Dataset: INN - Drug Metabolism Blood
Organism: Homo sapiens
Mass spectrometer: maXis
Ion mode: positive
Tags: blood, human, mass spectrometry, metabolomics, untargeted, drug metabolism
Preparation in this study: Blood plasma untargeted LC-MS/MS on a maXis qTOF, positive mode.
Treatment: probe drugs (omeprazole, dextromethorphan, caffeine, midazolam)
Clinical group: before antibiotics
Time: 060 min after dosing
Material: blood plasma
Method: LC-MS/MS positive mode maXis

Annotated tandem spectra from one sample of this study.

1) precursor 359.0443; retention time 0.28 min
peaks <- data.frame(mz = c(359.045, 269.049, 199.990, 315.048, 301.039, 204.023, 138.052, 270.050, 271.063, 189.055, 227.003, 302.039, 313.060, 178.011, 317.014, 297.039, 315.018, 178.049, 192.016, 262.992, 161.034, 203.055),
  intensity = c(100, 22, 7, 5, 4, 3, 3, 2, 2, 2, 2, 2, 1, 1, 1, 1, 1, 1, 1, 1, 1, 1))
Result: C18H10F3N2OS+ fits the precursor and fragments; [M+H]+ of C18H9F3N2OS. Structure not assigned.
Fragment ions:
  m/z 359.045 C18H10F3N2OS+ (precursor)
  m/z 315.018 C16H6F3N2S+
  m/z 313.060 C17H8F3N2O+

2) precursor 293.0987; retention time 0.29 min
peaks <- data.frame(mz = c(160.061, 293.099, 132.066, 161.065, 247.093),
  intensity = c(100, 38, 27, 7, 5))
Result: Neutral formula C10H16N2O8 ([M+H]+); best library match EDTA, SMILES O=C(O)CN(CCN(CC(=O)O)CC(=O)O)CC(=O)O. Compound class: Carboxylic acids and derivatives.
Fragment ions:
  m/z 293.099 C10H17N2O8+ (precursor)
  m/z 247.093 C9H15N2O6+
  m/z 160.061 C6H10NO4+ (piece *CCN(CC(=O)O)CC(=O)O)
  m/z 132.066 C5H10NO3+

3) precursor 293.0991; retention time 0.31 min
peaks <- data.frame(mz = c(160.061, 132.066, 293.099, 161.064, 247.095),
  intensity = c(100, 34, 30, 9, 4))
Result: EDTA, C10H16N2O8, [M+H]+, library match (level 2). SMILES O=C(O)CN(CCN(CC(=O)O)CC(=O)O)CC(=O)O. (Carboxylic acids and derivatives).
Fragment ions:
  m/z 293.099 C10H17N2O8+ (precursor)
  m/z 247.095 C9H15N2O6+
  m/z 160.061 C6H10NO4+ (piece *CCN(CC(=O)O)CC(=O)O)
  m/z 132.066 C5H10NO3+

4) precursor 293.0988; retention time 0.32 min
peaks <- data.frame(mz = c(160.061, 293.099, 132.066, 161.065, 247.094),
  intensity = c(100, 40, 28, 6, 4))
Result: [M+H]+ of EDTA (C10H16N2O8); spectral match. O=C(O)CN(CCN(CC(=O)O)CC(=O)O)CC(=O)O. Compound class: Organic acids and derivatives / Carboxylic acids and derivatives.
Fragment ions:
  m/z 293.099 C10H17N2O8+ (precursor)
  m/z 247.094 C9H15N2O6+
  m/z 160.061 C6H10NO4+ (piece *CCN(CC(=O)O)CC(=O)O)
  m/z 132.066 C5H10NO3+

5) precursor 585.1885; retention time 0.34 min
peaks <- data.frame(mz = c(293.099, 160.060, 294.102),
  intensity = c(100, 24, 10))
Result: Ion formula C20H33N4O16+; adduct and structure open. Likely class: Carboxylic acids and derivatives.
Fragment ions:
  m/z 160.060 C6H10NO4+
